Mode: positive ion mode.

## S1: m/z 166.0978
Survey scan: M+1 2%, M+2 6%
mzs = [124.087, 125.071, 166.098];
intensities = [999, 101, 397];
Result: C8H12N3O+; most likely C8H11N3O as [M+H]+. No structure assigned. Estimated probability 0.99. Elutes at 0.7 min. Energy setting: 30.
Peaks: m/z 166.098 C8H12N3O+ precursor; m/z 125.071 C6H9N2O+ loss of C2H3N; m/z 124.087 C6H10N3+ loss of C2H2O

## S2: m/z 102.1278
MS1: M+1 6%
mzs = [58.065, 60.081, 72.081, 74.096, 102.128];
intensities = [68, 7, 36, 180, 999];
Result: C6H16N+; most likely C6H15N as [M+H]+. No structure assigned. Estimated probability 0.92. Elutes at 0.7 min. Energy setting: 30.
Structure candidates for C6H15N [M+H]+, most likely first: 0.45 Triethylamine, CCN(CC)CC; 0.55 something else
Peaks: m/z 102.128 C6H16N+ precursor; m/z 74.096 C4H12N+ loss of C2H4; m/z 72.081 C4H10N+ loss of C2H6; m/z 60.081 C3H10N+ loss of C3H6; m/z 58.065 C3H8N+ loss of C3H8

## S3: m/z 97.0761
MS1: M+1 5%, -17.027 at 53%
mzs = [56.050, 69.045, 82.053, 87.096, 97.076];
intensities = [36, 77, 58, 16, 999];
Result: The ion is C5H9N2+. Estimated probability 1.00. Elutes at 0.7 min. Energy setting: 30.
Peaks: m/z 97.076 C5H9N2+ precursor; m/z 69.045 C3H5N2+ loss of C2H4; m/z 56.050 C3H6N+ loss of C2H3N

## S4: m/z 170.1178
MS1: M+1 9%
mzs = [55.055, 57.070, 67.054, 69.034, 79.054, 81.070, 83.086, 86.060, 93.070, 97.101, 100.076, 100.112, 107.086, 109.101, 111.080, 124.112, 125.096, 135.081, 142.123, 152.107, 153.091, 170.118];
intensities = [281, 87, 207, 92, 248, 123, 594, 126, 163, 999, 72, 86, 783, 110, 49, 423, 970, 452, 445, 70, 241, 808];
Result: The ion is C9H16NO2+. Estimated probability 1.00. Elutes at 0.8 min. Energy setting: 30.
Peaks: m/z 170.118 C9H16NO2+ precursor; m/z 153.091 C9H13O2+ loss of NH3; m/z 152.107 C9H14NO+ loss of H2O; m/z 142.123 C8H16NO+ loss of CO; m/z 135.081 C9H11O+ loss of H2O + NH3; m/z 125.096 C8H13O+ loss of CH3NO; m/z 124.112 C8H14N+ loss of CH2O2; m/z 111.080 C7H11O+ loss of C2H5NO; m/z 109.101 C8H13+ loss of CH3NO2; m/z 107.086 C8H11+ loss of CH5NO2; m/z 100.112 C6H14N+ loss of C3H2O2; m/z 100.076 C5H10NO+ loss of C4H6O; m/z 97.101 C7H13+ loss of C2H3NO2; m/z 93.070 C7H9+ loss of C2H7NO2; m/z 86.060 C4H8NO+ loss of C5H8O; m/z 83.086 C6H11+ loss of C3H5NO2; m/z 81.070 C6H9+ loss of C3H7NO2; m/z 79.054 C6H7+ loss of C3H9NO2; m/z 69.034 C4H5O+; m/z 67.054 C5H7+; m/z 57.070 C4H9+; m/z 55.055 C4H7+

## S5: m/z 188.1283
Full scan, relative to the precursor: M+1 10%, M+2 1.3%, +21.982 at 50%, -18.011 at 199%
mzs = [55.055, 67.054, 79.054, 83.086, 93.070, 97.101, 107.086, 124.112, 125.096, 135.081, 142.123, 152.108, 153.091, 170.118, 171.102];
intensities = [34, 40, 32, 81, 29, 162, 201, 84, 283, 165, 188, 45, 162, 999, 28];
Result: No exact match. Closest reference: Azelaic acid, O=C(O)CCCCCCCC(=O)O ([M+H]+ 189.1121), shifted by -0.9840 (+HN -O). Formula C9H17NO3, [M+H]+. Likely change: O replaced by NH (such as acid to amide). The formula is firmer than the structure. Elutes at 0.8 min. Energy setting: 30.
Peaks: m/z 171.102 C9H15O3+ loss of NH3; m/z 170.118 C9H16NO2+ loss of H2O; m/z 153.091 C9H13O2+ loss of H2O + NH3; m/z 152.108 C9H14NO+ loss of 2 H2O; m/z 142.123 C8H16NO+ loss of CH2O2; m/z 135.081 C9H11O+ loss of 2 H2O + NH3; m/z 125.096 C8H13O+ loss of CH5NO2; m/z 124.112 C8H14N+ loss of CH2O2 + H2O; m/z 107.086 C8H11+ loss of CH7NO3; m/z 97.101 C7H13+ loss of C2H5NO3; m/z 93.070 C7H9+ loss of C2H9NO3; m/z 83.086 C6H11+; m/z 79.054 C6H7+; m/z 67.054 C5H7+; m/z 55.055 C4H7+

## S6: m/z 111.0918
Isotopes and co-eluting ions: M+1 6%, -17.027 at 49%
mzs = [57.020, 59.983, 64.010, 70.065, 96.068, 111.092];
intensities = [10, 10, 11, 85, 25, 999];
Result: The ion is C6H11N2+. Estimated probability 0.99. Elutes at 0.8 min. Energy setting: 30.
Peaks: m/z 111.092 C6H11N2+ precursor; m/z 70.065 C4H8N+ loss of C2H3N

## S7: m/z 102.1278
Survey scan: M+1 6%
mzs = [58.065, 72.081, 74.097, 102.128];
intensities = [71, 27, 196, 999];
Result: C6H16N+; most likely C6H15N as [M+H]+. No structure assigned. Estimated probability 0.92. Elutes at 0.8 min. Energy setting: 30.
Structure candidates for C6H15N [M+H]+, most likely first: 0.45 Triethylamine, CCN(CC)CC; 0.55 something else
Peaks: m/z 102.128 C6H16N+ precursor; m/z 74.097 C4H12N+ loss of C2H4; m/z 72.081 C4H10N+ loss of C2H6; m/z 58.065 C3H8N+ loss of C3H8

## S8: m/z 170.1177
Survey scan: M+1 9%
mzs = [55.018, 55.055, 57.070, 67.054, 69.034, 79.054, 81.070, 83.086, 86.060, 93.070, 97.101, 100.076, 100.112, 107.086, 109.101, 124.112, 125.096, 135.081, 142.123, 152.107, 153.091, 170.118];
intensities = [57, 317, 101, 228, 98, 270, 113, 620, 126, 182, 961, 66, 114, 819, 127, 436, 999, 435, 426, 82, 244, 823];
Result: The ion is C9H16NO2+. Estimated probability 1.00. Elutes at 0.8 min. Energy setting: 30.
Peaks: m/z 170.118 C9H16NO2+ precursor; m/z 153.091 C9H13O2+ loss of NH3; m/z 152.107 C9H14NO+ loss of H2O; m/z 142.123 C8H16NO+ loss of CO; m/z 135.081 C9H11O+ loss of H2O + NH3; m/z 125.096 C8H13O+ loss of CH3NO; m/z 124.112 C8H14N+ loss of CH2O2; m/z 109.101 C8H13+ loss of CH3NO2; m/z 107.086 C8H11+ loss of CH5NO2; m/z 100.112 C6H14N+ loss of C3H2O2; m/z 100.076 C5H10NO+ loss of C4H6O; m/z 97.101 C7H13+ loss of C2H3NO2; m/z 93.070 C7H9+ loss of C2H7NO2; m/z 86.060 C4H8NO+ loss of C5H8O; m/z 83.086 C6H11+ loss of C3H5NO2; m/z 81.070 C6H9+ loss of C3H7NO2; m/z 79.054 C6H7+ loss of C3H9NO2; m/z 69.034 C4H5O+; m/z 67.054 C5H7+; m/z 57.070 C4H9+; m/z 55.055 C4H7+; m/z 55.018 C3H3O+

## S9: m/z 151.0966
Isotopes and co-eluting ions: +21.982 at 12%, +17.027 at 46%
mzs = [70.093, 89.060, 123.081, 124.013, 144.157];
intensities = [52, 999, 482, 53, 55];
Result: The ion is C6H15O4+. Estimated probability 1.00. Elutes at 0.8 min. Energy setting: 30.
Structure candidates for C6H14O4 [M+H]+, most likely first: 0.17 Triethylene glycol, OCCOCCOCCO; 0.83 something else
Peaks: m/z 89.060 C4H9O2+ loss of C2H6O2

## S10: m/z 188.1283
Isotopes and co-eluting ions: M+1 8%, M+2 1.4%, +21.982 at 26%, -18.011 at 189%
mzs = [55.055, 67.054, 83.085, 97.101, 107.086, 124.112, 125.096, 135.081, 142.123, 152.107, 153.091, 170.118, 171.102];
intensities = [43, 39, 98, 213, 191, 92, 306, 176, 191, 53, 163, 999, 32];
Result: C9H18NO3+; most likely C9H17NO3 as [M+H]+. No structure assigned. Estimated probability 0.98. Elutes at 0.8 min. Energy setting: 30.
Structure candidates for C9H17NO3 [M+H]+, most likely first: 0.35 9-amino-9-oxononanoic acid, NC(=O)CCCCCCCC(=O)O; 0.07 8-amino-7-oxononanoic acid, CC(N)C(=O)CCCCCC(=O)O; 0.05 8-amino-2-methyl-8-oxooctanoic acid, CC(CCCCCC(N)=O)C(=O)O; 0.53 something else
Peaks: m/z 170.118 C9H16NO2+ loss of H2O; m/z 153.091 C9H13O2+ loss of H2O + NH3; m/z 152.107 C9H14NO+ loss of 2 H2O; m/z 142.123 C8H16NO+ loss of CH2O2; m/z 135.081 C9H11O+ loss of 2 H2O + NH3; m/z 125.096 C8H13O+ loss of CH5NO2; m/z 124.112 C8H14N+ loss of CH2O2 + H2O; m/z 107.086 C8H11+ loss of CH7NO3; m/z 97.101 C7H13+ loss of C2H5NO3; m/z 83.085 C6H11+; m/z 55.055 C4H7+

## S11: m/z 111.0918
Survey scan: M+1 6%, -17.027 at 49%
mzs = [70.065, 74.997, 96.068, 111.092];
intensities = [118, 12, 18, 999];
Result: The ion is C6H11N2+. Estimated probability 0.99. Elutes at 0.8 min. Energy setting: 30.
Peaks: m/z 111.092 C6H11N2+ precursor; m/z 70.065 C4H8N+ loss of C2H3N

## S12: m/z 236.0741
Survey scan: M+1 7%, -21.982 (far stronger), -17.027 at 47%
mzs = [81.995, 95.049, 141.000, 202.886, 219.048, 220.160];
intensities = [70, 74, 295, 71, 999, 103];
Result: C12H10O2S, seen as [M+NH4]+; assigned to Diphenylsulfone, O=S(=O)(c1ccccc1)c1ccccc1. Estimated probability 0.94. Elutes at 0.8 min. Energy setting: 30.
Structure candidates for C12H10O2S [M+NH4]+, most likely first: 0.94 Diphenylsulfone, O=S(=O)(c1ccccc1)c1ccccc1; 0.06 something else
Peaks: m/z 219.048 C12H11O2S+ loss of NH3; m/z 141.000 C6H5O2S+ (*S(=O)(=O)c1ccccc1); m/z 95.049 C6H7O+

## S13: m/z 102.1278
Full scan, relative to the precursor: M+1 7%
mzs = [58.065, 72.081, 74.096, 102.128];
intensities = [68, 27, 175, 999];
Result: C6H16N+; most likely C6H15N as [M+H]+. No structure assigned. Class: Organonitrogen compounds. Estimated probability 0.92. Elutes at 0.9 min. Energy setting: 30.
Structure candidates for C6H15N [M+H]+, most likely first: 0.45 Triethylamine, CCN(CC)CC; 0.55 something else
Peaks: m/z 102.128 C6H16N+ precursor; m/z 74.096 C4H12N+ loss of C2H4; m/z 72.081 C4H10N+ loss of C2H6; m/z 58.065 C3H8N+ loss of C3H8

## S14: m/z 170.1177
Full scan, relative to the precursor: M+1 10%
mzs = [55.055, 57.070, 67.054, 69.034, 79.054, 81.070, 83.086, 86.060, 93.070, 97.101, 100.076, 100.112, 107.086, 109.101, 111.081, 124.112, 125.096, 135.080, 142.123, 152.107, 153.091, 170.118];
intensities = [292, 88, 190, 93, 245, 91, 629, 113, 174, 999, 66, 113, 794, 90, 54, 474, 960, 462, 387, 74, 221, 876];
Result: The ion is C9H16NO2+. Estimated probability 1.00. Elutes at 0.9 min. Energy setting: 30.
Peaks: m/z 170.118 C9H16NO2+ precursor; m/z 153.091 C9H13O2+ loss of NH3; m/z 152.107 C9H14NO+ loss of H2O; m/z 142.123 C8H16NO+ loss of CO; m/z 135.080 C9H11O+ loss of H2O + NH3; m/z 125.096 C8H13O+ loss of CH3NO; m/z 124.112 C8H14N+ loss of CH2O2; m/z 111.081 C7H11O+ loss of C2H5NO; m/z 109.101 C8H13+ loss of CH3NO2; m/z 107.086 C8H11+ loss of CH5NO2; m/z 100.112 C6H14N+ loss of C3H2O2; m/z 100.076 C5H10NO+ loss of C4H6O; m/z 97.101 C7H13+ loss of C2H3NO2; m/z 93.070 C7H9+ loss of C2H7NO2; m/z 86.060 C4H8NO+ loss of C5H8O; m/z 83.086 C6H11+ loss of C3H5NO2; m/z 81.070 C6H9+ loss of C3H7NO2; m/z 79.054 C6H7+ loss of C3H9NO2; m/z 69.034 C4H5O+; m/z 67.054 C5H7+; m/z 57.070 C4H9+; m/z 55.055 C4H7+

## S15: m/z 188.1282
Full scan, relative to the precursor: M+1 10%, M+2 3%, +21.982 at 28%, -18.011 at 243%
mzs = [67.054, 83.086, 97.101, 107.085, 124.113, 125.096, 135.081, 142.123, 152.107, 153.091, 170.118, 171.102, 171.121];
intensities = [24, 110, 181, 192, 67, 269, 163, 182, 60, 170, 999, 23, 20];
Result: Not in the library, but it fragments like Azelaic acid (O=C(O)CCCCCCCC(=O)O) offset by -0.9840 = +HN -O. So [M+H]+ of C9H17NO3. Reads as O replaced by NH (such as acid to amide). The link is tentative. Elutes at 0.9 min. Energy setting: 30.
Peaks: m/z 171.102 C9H15O3+ loss of NH3; m/z 170.118 C9H16NO2+ loss of H2O; m/z 153.091 C9H13O2+ loss of H2O + NH3; m/z 152.107 C9H14NO+ loss of 2 H2O; m/z 142.123 C8H16NO+ loss of CH2O2; m/z 135.081 C9H11O+ loss of 2 H2O + NH3; m/z 125.096 C8H13O+ loss of CH5NO2; m/z 124.113 C8H14N+ loss of CH2O2 + H2O; m/z 107.085 C8H11+ loss of CH7NO3; m/z 97.101 C7H13+ loss of C2H5NO3; m/z 83.086 C6H11+; m/z 67.054 C5H7+

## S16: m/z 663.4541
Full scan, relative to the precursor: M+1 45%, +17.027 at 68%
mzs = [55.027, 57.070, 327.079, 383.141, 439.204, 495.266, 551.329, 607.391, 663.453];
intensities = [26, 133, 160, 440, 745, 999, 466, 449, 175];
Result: The ion is C42H64O4P+. Class: Organic phosphoric acids and derivatives. Estimated probability 0.99. Elutes at 0.9 min. Energy setting: 30.
Peaks: m/z 663.453 C42H64O4P+ precursor; m/z 607.391 C38H56O4P+ loss of C4H8; m/z 551.329 C34H48O4P+; m/z 495.266 C30H40O4P+; m/z 439.204 C26H32O4P+; m/z 383.141 C22H24O4P+; m/z 327.079 C18H16O4P+; m/z 57.070 C4H9+

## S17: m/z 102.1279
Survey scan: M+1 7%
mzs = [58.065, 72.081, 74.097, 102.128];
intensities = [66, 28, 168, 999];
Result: C6H16N+; most likely C6H15N as [M+H]+. No structure assigned. Estimated probability 0.92. Elutes at 0.9 min. Energy setting: 30.
Structure candidates for C6H15N [M+H]+, most likely first: 0.45 Triethylamine, CCN(CC)CC; 0.55 something else
Peaks: m/z 102.128 C6H16N+ precursor; m/z 74.097 C4H12N+ loss of C2H4; m/z 72.081 C4H10N+ loss of C2H6; m/z 58.065 C3H8N+ loss of C3H8

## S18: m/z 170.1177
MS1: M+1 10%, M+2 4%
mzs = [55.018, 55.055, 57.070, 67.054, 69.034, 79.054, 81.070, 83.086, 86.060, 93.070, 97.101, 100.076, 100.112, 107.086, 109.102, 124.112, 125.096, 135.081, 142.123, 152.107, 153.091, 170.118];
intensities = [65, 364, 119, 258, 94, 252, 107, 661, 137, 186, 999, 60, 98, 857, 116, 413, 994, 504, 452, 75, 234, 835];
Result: The ion is C9H16NO2+. Estimated probability 1.00. Elutes at 0.9 min. Energy setting: 30.
Peaks: m/z 170.118 C9H16NO2+ precursor; m/z 153.091 C9H13O2+ loss of NH3; m/z 152.107 C9H14NO+ loss of H2O; m/z 142.123 C8H16NO+ loss of CO; m/z 135.081 C9H11O+ loss of H2O + NH3; m/z 125.096 C8H13O+ loss of CH3NO; m/z 124.112 C8H14N+ loss of CH2O2; m/z 109.102 C8H13+ loss of CH3NO2; m/z 107.086 C8H11+ loss of CH5NO2; m/z 100.112 C6H14N+ loss of C3H2O2; m/z 100.076 C5H10NO+ loss of C4H6O; m/z 97.101 C7H13+ loss of C2H3NO2; m/z 93.070 C7H9+ loss of C2H7NO2; m/z 86.060 C4H8NO+ loss of C5H8O; m/z 83.086 C6H11+ loss of C3H5NO2; m/z 81.070 C6H9+ loss of C3H7NO2; m/z 79.054 C6H7+ loss of C3H9NO2; m/z 69.034 C4H5O+; m/z 67.054 C5H7+; m/z 57.070 C4H9+; m/z 55.055 C4H7+; m/z 55.018 C3H3O+

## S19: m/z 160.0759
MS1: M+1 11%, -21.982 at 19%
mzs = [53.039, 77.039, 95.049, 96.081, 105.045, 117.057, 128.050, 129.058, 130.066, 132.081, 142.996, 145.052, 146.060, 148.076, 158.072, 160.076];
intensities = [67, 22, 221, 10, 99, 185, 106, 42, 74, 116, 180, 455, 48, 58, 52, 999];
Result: The ion is C10H10NO+. Estimated probability 0.99. Elutes at 0.9 min. Energy setting: 30.
Peaks: m/z 146.060 C9H8NO+ loss of CH2; m/z 145.052 C9H7NO+•; m/z 132.081 C9H10N+ loss of CO; m/z 130.066 C9H8N+ loss of CH2O; m/z 128.050 C9H6N+ loss of CH4O; m/z 117.057 C8H7N+•; m/z 95.049 C6H7O+ loss of C4H3N; m/z 77.039 C6H5+ loss of C4H5NO; m/z 53.039 C4H5+

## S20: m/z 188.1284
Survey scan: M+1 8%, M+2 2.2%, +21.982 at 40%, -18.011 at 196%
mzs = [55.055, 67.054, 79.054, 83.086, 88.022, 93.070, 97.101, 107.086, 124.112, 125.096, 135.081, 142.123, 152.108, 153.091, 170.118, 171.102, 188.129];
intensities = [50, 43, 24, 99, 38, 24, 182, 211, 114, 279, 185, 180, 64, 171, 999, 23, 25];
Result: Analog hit: Azelaic acid | O=C(O)CCCCCCCC(=O)O | [M+H]+ | delta -0.9840 | +HN -O. So [M+H]+ of C9H17NO3. Probably O replaced by NH (such as acid to amide); the site is not known. Treat the relationship as a lead only. Elutes at 0.9 min. Energy setting: 30.
Peaks: m/z 188.129 C9H18NO3+ precursor; m/z 171.102 C9H15O3+ loss of NH3; m/z 170.118 C9H16NO2+ loss of H2O; m/z 153.091 C9H13O2+ loss of H2O + NH3; m/z 152.108 C9H14NO+ loss of 2 H2O; m/z 142.123 C8H16NO+ loss of CH2O2; m/z 135.081 C9H11O+ loss of 2 H2O + NH3; m/z 125.096 C8H13O+ loss of CH5NO2; m/z 124.112 C8H14N+ loss of CH2O2 + H2O; m/z 107.086 C8H11+ loss of CH7NO3; m/z 97.101 C7H13+ loss of C2H5NO3; m/z 93.070 C7H9+ loss of C2H9NO3; m/z 83.086 C6H11+; m/z 79.054 C6H7+; m/z 67.054 C5H7+; m/z 55.055 C4H7+

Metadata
Organism or sample type: Arabidopsis thaliana
Acquired on: Thermo Q Exactive HF hybrid Orbitrap
Method: HILIC amide, positive mode
Material: plant tissue
Data set: Arabidopsis Nit1 knockout metabolomics
